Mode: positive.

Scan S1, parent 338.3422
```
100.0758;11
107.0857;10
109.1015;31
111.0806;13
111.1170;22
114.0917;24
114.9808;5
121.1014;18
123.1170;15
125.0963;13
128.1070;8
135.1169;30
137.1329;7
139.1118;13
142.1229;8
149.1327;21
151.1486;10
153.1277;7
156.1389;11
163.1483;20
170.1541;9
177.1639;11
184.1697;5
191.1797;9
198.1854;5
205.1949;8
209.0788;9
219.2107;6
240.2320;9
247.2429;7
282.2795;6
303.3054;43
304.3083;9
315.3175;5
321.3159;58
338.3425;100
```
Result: [M+H]+ of C22H43NO. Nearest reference: FA 22:1 amide; the fit is partial. Eluted at 9.0 min.
Assigned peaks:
- 338.3425: C22H44NO+ (precursor)
- 321.3159: C22H41O+ loss of NH3
- 303.3054: C22H39+ loss of H2O + NH3
- 282.2795: C18H36NO+ loss of C4H8
- 240.2320: C15H30NO+ loss of C7H14
- 198.1854: C12H24NO+ loss of C10H20
- 184.1697: C11H22NO+ loss of C11H22
- 177.1639: C13H21+ loss of C9H23NO
- 170.1541: C10H20NO+ loss of C12H24
- 163.1483: C12H19+ loss of C10H25NO
- 156.1389: C9H18NO+ loss of C13H26
- 153.1277: C10H17O+ loss of C12H27N
- 151.1486: C11H19+ loss of C11H25NO
- 149.1327: C11H17+ loss of C11H27NO
- 142.1229: C8H16NO+ loss of C14H28
- 139.1118: C9H15O+ loss of C13H29N
- 137.1329: C10H17+
- 135.1169: C10H15+
- 128.1070: C7H14NO+
- 123.1170: C9H15+
- 121.1014: C9H13+
- 114.0917: C6H12NO+
- 111.1170: C8H15+
- 109.1015: C8H13+

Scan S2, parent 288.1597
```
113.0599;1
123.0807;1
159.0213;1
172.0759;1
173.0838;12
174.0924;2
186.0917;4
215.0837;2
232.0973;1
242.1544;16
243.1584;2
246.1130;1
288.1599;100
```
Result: Ion C17H22NO3+, likely [M+H]+ of C17H21NO3; structure open. (p = 0.99). Eluted at 6.1 min.
Assigned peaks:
- 288.1599: C17H22NO3+ (precursor)
- 246.1130: C14H16NO3+ loss of C3H6
- 242.1544: C16H20NO+ loss of CH2O2
- 186.0917: C12H12NO+ loss of C5H10O2
- 174.0924: C11H12NO+ loss of C6H10O2
- 173.0838: C11H11NO+•
- 172.0759: C11H10NO+ loss of C6H12O2
- 123.0807: C8H11O+ loss of C9H11NO2
- 113.0599: C6H9O2+ loss of C11H13NO

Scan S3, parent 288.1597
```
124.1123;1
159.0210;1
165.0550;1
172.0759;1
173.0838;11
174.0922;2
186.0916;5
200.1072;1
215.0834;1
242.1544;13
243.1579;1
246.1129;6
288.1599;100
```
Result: Ion C17H22NO3+, likely [M+H]+ of C17H21NO3; structure open. (p = 0.98). Eluted at 6.0 min.
Assigned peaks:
- 288.1599: C17H22NO3+ (precursor)
- 246.1129: C14H16NO3+ loss of C3H6
- 242.1544: C16H20NO+ loss of CH2O2
- 200.1072: C13H14NO+ loss of C4H8O2
- 186.0916: C12H12NO+ loss of C5H10O2
- 174.0922: C11H12NO+ loss of C6H10O2
- 173.0838: C11H11NO+•
- 172.0759: C11H10NO+ loss of C6H12O2
- 165.0550: C9H9O3+ loss of C8H13N
- 124.1123: C8H14N+ loss of C9H8O3

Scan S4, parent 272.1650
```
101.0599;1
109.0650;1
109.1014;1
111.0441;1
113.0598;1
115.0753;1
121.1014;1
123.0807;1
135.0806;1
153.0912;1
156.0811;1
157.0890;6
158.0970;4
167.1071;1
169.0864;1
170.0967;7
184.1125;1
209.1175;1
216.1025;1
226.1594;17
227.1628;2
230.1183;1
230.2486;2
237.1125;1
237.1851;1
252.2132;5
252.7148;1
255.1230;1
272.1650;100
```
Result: Ion C17H22NO2+, likely [M+H]+ of C17H21NO2; structure open. (p = 0.93). Eluted at 7.3 min.
Assigned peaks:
- 272.1650: C17H22NO2+ (precursor)
- 230.1183: C14H16NO2+ loss of C3H6
- 226.1594: C16H20N+ loss of CH2O2
- 216.1025: C13H14NO2+ loss of C4H8
- 184.1125: C13H14N+ loss of C4H8O2
- 170.0967: C12H12N+ loss of C5H10O2
- 167.1071: C10H15O2+ loss of C7H7N
- 158.0970: C11H12N+ loss of C6H10O2
- 157.0890: C11H11N+•
- 156.0811: C11H10N+ loss of C6H12O2
- 123.0807: C8H11O+ loss of C9H11NO
- 121.1014: C9H13+ loss of C8H9NO2
- 113.0598: C6H9O2+ loss of C11H13N
- 109.1014: C8H13+ loss of C9H9NO2

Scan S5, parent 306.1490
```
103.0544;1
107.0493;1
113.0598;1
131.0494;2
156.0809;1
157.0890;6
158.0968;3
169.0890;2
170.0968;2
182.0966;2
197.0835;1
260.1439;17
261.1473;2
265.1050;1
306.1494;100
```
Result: Ion C20H20NO2+, likely [M+H]+ of C20H19NO2; structure open. (p = 0.98). Eluted at 7.1 min.
Possible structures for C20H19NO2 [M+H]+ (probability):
- 2-(2-methyl-5-phenylpyrrol-1-yl)-3-phenylpropanoic acid, Cc1ccc(-c2ccccc2)n1C(Cc1ccccc1)C(=O)O, p=45%
- not listed, p=55%
Assigned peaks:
- 306.1494: C20H20NO2+ (precursor)
- 260.1439: C19H18N+ loss of CH2O2
- 182.0966: C13H12N+ loss of C7H8O2
- 170.0968: C12H12N+ loss of C8H8O2
- 158.0968: C11H12N+ loss of C9H8O2
- 157.0890: C11H11N+•
- 156.0809: C11H10N+ loss of C9H10O2
- 131.0494: C9H7O+ loss of C11H13NO
- 103.0544: C8H7+

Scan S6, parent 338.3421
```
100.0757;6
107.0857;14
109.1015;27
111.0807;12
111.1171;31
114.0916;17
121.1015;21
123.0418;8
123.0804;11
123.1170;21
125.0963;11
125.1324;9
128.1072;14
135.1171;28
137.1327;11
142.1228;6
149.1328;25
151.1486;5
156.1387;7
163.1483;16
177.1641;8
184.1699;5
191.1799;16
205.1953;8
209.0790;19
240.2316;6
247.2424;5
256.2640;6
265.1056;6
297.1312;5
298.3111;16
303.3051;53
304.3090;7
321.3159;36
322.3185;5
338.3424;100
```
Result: C22H43NO, [M+H]+: FA 22:1 amide or an isomer (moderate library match). Eluted at 8.5 min.
Assigned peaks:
- 338.3424: C22H44NO+ (precursor)
- 321.3159: C22H41O+ loss of NH3
- 303.3051: C22H39+ loss of H2O + NH3
- 240.2316: C15H30NO+ loss of C7H14
- 184.1699: C11H22NO+ loss of C11H22
- 177.1641: C13H21+ loss of C9H23NO
- 163.1483: C12H19+ loss of C10H25NO
- 156.1387: C9H18NO+ loss of C13H26
- 151.1486: C11H19+ loss of C11H25NO
- 149.1328: C11H17+ loss of C11H27NO
- 142.1228: C8H16NO+ loss of C14H28
- 137.1327: C10H17+
- 135.1171: C10H15+
- 128.1072: C7H14NO+
- 125.1324: C9H17+
- 123.1170: C9H15+
- 121.1015: C9H13+
- 114.0916: C6H12NO+
- 111.1171: C8H15+
- 109.1015: C8H13+

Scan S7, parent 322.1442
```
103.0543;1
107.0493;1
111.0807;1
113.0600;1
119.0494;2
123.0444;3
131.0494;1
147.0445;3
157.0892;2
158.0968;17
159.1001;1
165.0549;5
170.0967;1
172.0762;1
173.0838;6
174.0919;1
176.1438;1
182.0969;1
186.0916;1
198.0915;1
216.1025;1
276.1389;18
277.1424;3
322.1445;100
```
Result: Ion C20H20NO3+, likely [M+H]+ of C20H19NO3; structure open. (p = 0.86). Eluted at 6.0 min.
Possible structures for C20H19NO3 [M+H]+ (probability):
- Cc1ccc(-c2ccccc2)n1C(Cc1ccc(O)cc1)C(=O)O, p=34%
- not listed, p=66%
Assigned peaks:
- 322.1445: C20H20NO3+ (precursor)
- 276.1389: C19H18NO+ loss of CH2O2
- 216.1025: C13H14NO2+ loss of C7H6O
- 198.0915: C13H12NO+ loss of C7H8O2
- 182.0969: C13H12N+ loss of C7H8O3
- 174.0919: C11H12NO+ loss of C9H8O2
- 173.0838: C11H11NO+•
- 170.0967: C12H12N+ loss of C8H8O3
- 165.0549: C9H9O3+ loss of C11H11N
- 158.0968: C11H12N+ loss of C9H8O3
- 147.0445: C9H7O2+ loss of C11H13NO
- 131.0494: C9H7O+ loss of C11H13NO2
- 123.0444: C7H7O2+ loss of C13H13NO
- 119.0494: C8H7O+
- 111.0807: C7H11O+
- 107.0493: C7H7O+

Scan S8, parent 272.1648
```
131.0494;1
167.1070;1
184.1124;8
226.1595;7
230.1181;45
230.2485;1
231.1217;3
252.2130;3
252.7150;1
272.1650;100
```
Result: Ion C17H22NO2+, likely [M+H]+ of C17H21NO2; structure open. Class: Indoles and derivatives. (p = 0.96). Eluted at 7.2 min.
Assigned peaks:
- 272.1650: C17H22NO2+ (precursor)
- 230.1181: C14H16NO2+ loss of C3H6
- 226.1595: C16H20N+ loss of CH2O2
- 184.1124: C13H14N+ loss of C4H8O2

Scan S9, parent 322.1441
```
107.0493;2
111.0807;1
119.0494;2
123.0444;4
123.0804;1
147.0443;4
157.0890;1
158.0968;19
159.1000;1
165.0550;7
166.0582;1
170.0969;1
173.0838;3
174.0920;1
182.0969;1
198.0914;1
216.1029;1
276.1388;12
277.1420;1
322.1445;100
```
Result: Ion C20H20NO3+, likely [M+H]+ of C20H19NO3; structure open. (p = 0.86). Eluted at 6.0 min.
Possible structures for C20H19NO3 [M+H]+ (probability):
- Cc1ccc(-c2ccccc2)n1C(Cc1ccc(O)cc1)C(=O)O, p=34%
- not listed, p=66%
Assigned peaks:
- 322.1445: C20H20NO3+ (precursor)
- 276.1388: C19H18NO+ loss of CH2O2
- 216.1029: C13H14NO2+ loss of C7H6O
- 198.0914: C13H12NO+ loss of C7H8O2
- 182.0969: C13H12N+ loss of C7H8O3
- 174.0920: C11H12NO+ loss of C9H8O2
- 173.0838: C11H11NO+•
- 170.0969: C12H12N+ loss of C8H8O3
- 165.0550: C9H9O3+ loss of C11H11N
- 158.0968: C11H12N+ loss of C9H8O3
- 147.0443: C9H7O2+ loss of C11H13NO
- 123.0444: C7H7O2+ loss of C13H13NO
- 119.0494: C8H7O+
- 107.0493: C7H7O+

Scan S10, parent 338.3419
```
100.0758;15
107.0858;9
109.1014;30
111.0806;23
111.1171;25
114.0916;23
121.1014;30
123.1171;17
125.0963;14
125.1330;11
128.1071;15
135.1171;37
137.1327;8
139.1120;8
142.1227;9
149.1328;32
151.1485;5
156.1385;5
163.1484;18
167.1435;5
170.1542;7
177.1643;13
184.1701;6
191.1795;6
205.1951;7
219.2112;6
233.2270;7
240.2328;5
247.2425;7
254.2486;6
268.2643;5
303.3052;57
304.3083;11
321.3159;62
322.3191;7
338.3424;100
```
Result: Lipid FA 22:1 amide (C22H43NO, [M+H]+), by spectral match. Eluted at 8.9 min.
Assigned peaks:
- 338.3424: C22H44NO+ (precursor)
- 321.3159: C22H41O+ loss of NH3
- 303.3052: C22H39+ loss of H2O + NH3
- 268.2643: C17H34NO+ loss of C5H10
- 254.2486: C16H32NO+ loss of C6H12
- 240.2328: C15H30NO+ loss of C7H14
- 184.1701: C11H22NO+ loss of C11H22
- 177.1643: C13H21+ loss of C9H23NO
- 170.1542: C10H20NO+ loss of C12H24
- 167.1435: C11H19O+ loss of C11H25N
- 163.1484: C12H19+ loss of C10H25NO
- 156.1385: C9H18NO+ loss of C13H26
- 151.1485: C11H19+ loss of C11H25NO
- 149.1328: C11H17+ loss of C11H27NO
- 142.1227: C8H16NO+ loss of C14H28
- 139.1120: C9H15O+ loss of C13H29N
- 137.1327: C10H17+
- 135.1171: C10H15+
- 128.1071: C7H14NO+
- 125.1330: C9H17+
- 123.1171: C9H15+
- 121.1014: C9H13+
- 114.0916: C6H12NO+
- 111.1171: C8H15+
- 109.1014: C8H13+

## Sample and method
Organism: Bacillus sp. YR335
Instrument: Q Exactive
Sample: material: culture supernatant; strain: Bacillus sp. YR335; medium: R2A; extract: methanol-water (1:1); method: C18 reverse phase, positive mode, Q Exactive
Data set: Populus trees 153 microbial isolates
